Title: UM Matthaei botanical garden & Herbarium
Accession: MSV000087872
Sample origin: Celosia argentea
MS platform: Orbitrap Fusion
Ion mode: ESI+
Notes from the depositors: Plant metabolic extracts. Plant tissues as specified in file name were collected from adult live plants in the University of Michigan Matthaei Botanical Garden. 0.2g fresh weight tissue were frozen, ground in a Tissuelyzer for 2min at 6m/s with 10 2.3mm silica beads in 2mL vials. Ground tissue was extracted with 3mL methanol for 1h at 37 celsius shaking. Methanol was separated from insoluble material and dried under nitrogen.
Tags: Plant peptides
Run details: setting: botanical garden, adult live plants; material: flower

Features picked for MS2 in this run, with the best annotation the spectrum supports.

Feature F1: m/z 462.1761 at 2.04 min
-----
79.0368 Th, 2
122.0604 Th, 7 C7H8NO+
137.0599 Th, 26 C8H9O2+
147.0441 Th, 100 C9H7O2+
148.1180 Th, 2
154.0862 Th, 33 C8H12NO2+
262.1061 Th, 3
291.0863 Th, 11 C15H15O6+
309.0975 Th, 5 C15H17O7+
334.8393 Th, 4
334.8760 Th, 8
334.9336 Th, 4
335.0294 Th, 2
379.7995 Th, 3
423.4446 Th, 3
428.2713 Th, 2
462.1759 Th, 7 precursor
-----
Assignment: Ion C23H28NO9+, likely [M+H]+ of C23H27NO9; structure open.
Ranked candidates for C23H27NO9 [M+H]+: 5% NCCc1ccc(OC2OC(COC(=O)C=Cc3ccc(O)cc3)C(O)C(O)C2O)c(O)c1 (in silico); 5% NCCc1ccc(O)c(OC2OC(COC(=O)C=Cc3ccc(O)cc3)C(O)C(O)C2O)c1 (in silico); 90% something else

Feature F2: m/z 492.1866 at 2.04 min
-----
122.0603 Th, 6 C7H8NO+
137.0597 Th, 20 C8H9O2+
145.0283 Th, 3
154.0864 Th, 22 C8H12NO2+
177.0546 Th, 100 C10H9O3+
298.1265 Th, 2
321.0976 Th, 6 C16H17O7+
339.1072 Th, 4 C16H19O8+
492.1879 Th, 4 precursor
-----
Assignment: Ion formula C24H30NO10+; adduct and structure open.

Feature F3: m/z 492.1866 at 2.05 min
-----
82.9340 Th, 2
88.8715 Th, 2
102.8874 Th, 2
122.0603 Th, 5 C7H8NO+
137.0598 Th, 19 C8H9O2+
154.0863 Th, 24 C8H12NO2+
161.7954 Th, 3
177.0546 Th, 100 C10H9O3+
195.0669 Th, 3
266.8671 Th, 3
321.0976 Th, 7 C16H17O7+
334.8521 Th, 6
334.8946 Th, 7
339.1057 Th, 3
423.3856 Th, 3
-----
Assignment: Ion C24H30NO10+, likely [M+H]+ of C24H29NO10; structure open.

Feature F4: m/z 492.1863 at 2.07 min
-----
122.0601 Th, 4 C7H8NO+
137.0597 Th, 16 C8H9O2+
145.0283 Th, 4
154.0865 Th, 23 C8H12NO2+
177.0546 Th, 100 C10H9O3+
321.0960 Th, 6 C16H17O7+
334.8408 Th, 3
334.8772 Th, 6
339.1080 Th, 4 C16H19O8+
423.3969 Th, 3
-----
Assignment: Ion formula C24H30NO10+; adduct and structure open.

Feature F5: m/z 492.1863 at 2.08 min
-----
96.0603 Th, 2
122.0602 Th, 6 C7H8NO+
137.0597 Th, 18 C8H9O2+
145.0287 Th, 4 C9H5O2+
154.0865 Th, 18 C8H12NO2+
177.0546 Th, 100 C10H9O3+
220.8096 Th, 3
250.1810 Th, 3
321.0967 Th, 5 C16H17O7+
334.8559 Th, 7
334.8928 Th, 3
339.1071 Th, 5 C16H19O8+
410.7145 Th, 2
423.3725 Th, 3
492.1874 Th, 4 precursor
-----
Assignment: Ion C24H30NO10+, likely [M+H]+ of C24H29NO10; structure open.

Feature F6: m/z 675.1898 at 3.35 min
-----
185.0423 Th, 10 C6H10NaO5+
188.0704 Th, 7
198.0326 Th, 5
349.0888 Th, 19 C15H18NaO8+
351.0838 Th, 94 C18H16NaO6+
435.0440 Th, 6
513.1371 Th, 100 C24H26NaO11+
665.5571 Th, 7
675.1901 Th, 20 precursor
-----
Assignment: Ion C30H36NaO16+, likely [M+Na]+ of C30H36O16; structure open.

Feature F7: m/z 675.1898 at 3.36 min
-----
142.9817 Th, 5 CH3O8+
185.0428 Th, 15 C6H10NaO5+
188.0708 Th, 13
258.9898 Th, 5
349.0900 Th, 17 C15H18NaO8+
351.0839 Th, 100 C18H16NaO6+
351.1238 Th, 9 C21H19O5+
369.3152 Th, 5
471.1208 Th, 7
513.1370 Th, 90 C24H26NaO11+
522.4187 Th, 5
675.1903 Th, 19 precursor
-----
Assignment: Ion C30H36NaO16+, likely [M+Na]+ of C30H36O16; structure open.

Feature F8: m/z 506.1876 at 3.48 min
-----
147.0441 Th, 100 C9H7O2+
165.0545 Th, 11 C9H9O3+
291.0859 Th, 10
309.0965 Th, 11 C15H17O7+
334.8326 Th, 2
334.8764 Th, 2
-----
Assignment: Ion C21H32NO13+, likely [M+NH4]+ of C21H28O13; structure open. Likely class: Cinnamic acids and derivatives.

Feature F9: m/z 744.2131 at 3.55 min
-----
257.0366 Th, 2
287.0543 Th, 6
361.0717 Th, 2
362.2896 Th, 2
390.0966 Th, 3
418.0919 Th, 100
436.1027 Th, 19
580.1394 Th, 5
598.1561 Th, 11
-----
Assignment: Not annotated.

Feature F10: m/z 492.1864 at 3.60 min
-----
122.0602 Th, 5 C7H8NO+
137.0596 Th, 21 C8H9O2+
145.0285 Th, 3
154.0864 Th, 29 C8H12NO2+
177.0546 Th, 100 C10H9O3+
275.0056 Th, 2
321.0973 Th, 6 C16H17O7+
334.8177 Th, 5
334.8566 Th, 4
339.1073 Th, 2
346.0221 Th, 3
492.1870 Th, 4 precursor
-----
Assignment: Ion formula C24H30NO10+; adduct and structure open.

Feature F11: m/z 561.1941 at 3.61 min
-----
80.9617 Th, 3
147.0437 Th, 14 C9H7O2+
177.0548 Th, 5 C10H9O3+
302.0330 Th, 4
351.1050 Th, 5 C15H20NaO8+
399.1428 Th, 14 C20H24NaO7+
561.1943 Th, 100 precursor
-----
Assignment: Ion C26H34NaO12+, likely [M+Na]+ of C26H34O12; structure open.

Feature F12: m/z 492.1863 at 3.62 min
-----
82.9256 Th, 2
122.0603 Th, 5 C7H8NO+
137.0598 Th, 19 C8H9O2+
145.0282 Th, 4 C9H5O2+
154.0864 Th, 24 C8H12NO2+
177.0547 Th, 100 C10H9O3+
244.0959 Th, 2
321.0963 Th, 7 C16H17O7+
334.8061 Th, 3
334.8424 Th, 4
339.1085 Th, 3
492.1877 Th, 4 precursor
-----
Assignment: Ion C24H30NO10+, likely [M+H]+ of C24H29NO10; structure open.

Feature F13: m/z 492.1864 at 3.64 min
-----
71.0498 Th, 2
85.0290 Th, 2
122.0601 Th, 6 C7H8NO+
137.0599 Th, 22 C8H9O2+
145.0283 Th, 3
154.0863 Th, 22 C8H12NO2+
177.0546 Th, 100 C10H9O3+
298.1274 Th, 2
321.0968 Th, 6 C16H17O7+
334.8421 Th, 3
339.1065 Th, 4 C16H19O8+
492.1869 Th, 4 precursor
-----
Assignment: Ion formula C24H30NO10+; adduct and structure open.

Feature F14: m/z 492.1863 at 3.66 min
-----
85.0290 Th, 3
122.0601 Th, 5 C7H8NO+
137.0598 Th, 21 C8H9O2+
145.0287 Th, 4
154.0862 Th, 22 C8H12NO2+
177.0546 Th, 100 C10H9O3+
321.0964 Th, 6 C16H17O7+
339.1081 Th, 4 C16H19O8+
492.1837 Th, 4 precursor
-----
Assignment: Ion formula C24H30NO10+; adduct and structure open.

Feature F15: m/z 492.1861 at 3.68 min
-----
85.0291 Th, 2
122.0604 Th, 7 C7H8NO+
137.0598 Th, 17 C8H9O2+
145.0285 Th, 4 C9H5O2+
154.0864 Th, 28 C8H12NO2+
177.0546 Th, 100 C10H9O3+
244.0960 Th, 2
321.0965 Th, 8 C16H17O7+
334.8154 Th, 2
339.1072 Th, 6 C16H19O8+
474.1770 Th, 2
492.1879 Th, 10 precursor
-----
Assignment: Ion formula C24H30NO10+; adduct and structure open.

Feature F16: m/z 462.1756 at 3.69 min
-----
122.0602 Th, 7 C7H8NO+
137.0598 Th, 26 C8H9O2+
147.0441 Th, 100 C9H7O2+
154.0864 Th, 27 C8H12NO2+
165.0545 Th, 3
244.0963 Th, 3
291.0862 Th, 7 C15H15O6+
309.0973 Th, 4
334.8106 Th, 3
334.8446 Th, 2
462.1757 Th, 4 precursor
-----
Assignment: Ion C23H28NO9+, likely [M+H]+ of C23H27NO9; structure open. Likely class: Cinnamic acids and derivatives.
Ranked candidates for C23H27NO9 [M+H]+: 5% NCCc1ccc(OC2OC(COC(=O)C=Cc3ccc(O)cc3)C(O)C(O)C2O)c(O)c1 (in silico); 5% NCCc1ccc(O)c(OC2OC(COC(=O)C=Cc3ccc(O)cc3)C(O)C(O)C2O)c1 (in silico); 90% something else

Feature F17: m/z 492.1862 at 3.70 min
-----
85.0289 Th, 2
122.0602 Th, 5 C7H8NO+
137.0597 Th, 20 C8H9O2+
145.0284 Th, 3
154.0863 Th, 27 C8H12NO2+
177.0546 Th, 100 C10H9O3+
244.0965 Th, 3
321.0970 Th, 8 C16H17O7+
339.1062 Th, 7
474.1754 Th, 2
492.1878 Th, 9 precursor
-----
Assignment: Ion C24H30NO10+, likely [M+H]+ of C24H29NO10; structure open.

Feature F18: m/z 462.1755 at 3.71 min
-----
122.0603 Th, 7 C7H8NO+
137.0598 Th, 27 C8H9O2+
147.0441 Th, 100 C9H7O2+
154.0863 Th, 27 C8H12NO2+
165.0547 Th, 3
244.0985 Th, 3
291.0867 Th, 8 C15H15O6+
309.0959 Th, 4
334.7996 Th, 2
462.1793 Th, 5 precursor
-----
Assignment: Ion C23H28NO9+, likely [M+H]+ of C23H27NO9; structure open.
Ranked candidates for C23H27NO9 [M+H]+: 5% NCCc1ccc(OC2OC(COC(=O)C=Cc3ccc(O)cc3)C(O)C(O)C2O)c(O)c1 (in silico); 5% NCCc1ccc(O)c(OC2OC(COC(=O)C=Cc3ccc(O)cc3)C(O)C(O)C2O)c1 (in silico); 90% something else

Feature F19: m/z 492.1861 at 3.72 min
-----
85.0290 Th, 2
122.0603 Th, 6 C7H8NO+
137.0598 Th, 15 C8H9O2+
145.0285 Th, 3
154.0863 Th, 25 C8H12NO2+
177.0546 Th, 100 C10H9O3+
244.0967 Th, 3
321.0968 Th, 8 C16H17O7+
339.1070 Th, 5 C16H19O8+
492.1873 Th, 9 precursor
-----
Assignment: Ion formula C24H30NO10+; adduct and structure open.

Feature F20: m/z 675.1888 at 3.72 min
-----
76.9061 Th, 2
173.8387 Th, 2
185.0420 Th, 12 C6H10NaO5+
187.0371 Th, 3
314.7587 Th, 2
334.8375 Th, 4
349.0910 Th, 7 C17H17O8+
351.0839 Th, 98 C18H16NaO6+
513.1371 Th, 100 C24H26NaO11+
675.1890 Th, 16 precursor
-----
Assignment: Ion C30H36NaO16+, likely [M+Na]+ of C30H36O16; structure open.

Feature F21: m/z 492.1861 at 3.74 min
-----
122.0602 Th, 6 C7H8NO+
137.0597 Th, 18 C8H9O2+
145.0285 Th, 3
154.0862 Th, 23 C8H12NO2+
177.0546 Th, 100 C10H9O3+
321.0966 Th, 8 C16H17O7+
339.1072 Th, 6 C16H19O8+
492.1879 Th, 6 precursor
-----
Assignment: Ion formula C24H30NO10+; adduct and structure open.

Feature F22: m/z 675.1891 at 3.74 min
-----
73.9393 Th, 4
86.0352 Th, 4
103.9029 Th, 4
185.0417 Th, 10 C6H10NaO5+
186.8161 Th, 4
334.8509 Th, 5
349.0889 Th, 27 C15H18NaO8+
351.0836 Th, 73 C18H16NaO6+
430.9667 Th, 5
513.1376 Th, 100 C24H26NaO11+
675.1926 Th, 13 precursor
-----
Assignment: Ion C30H36NaO16+, likely [M+Na]+ of C30H36O16; structure open.
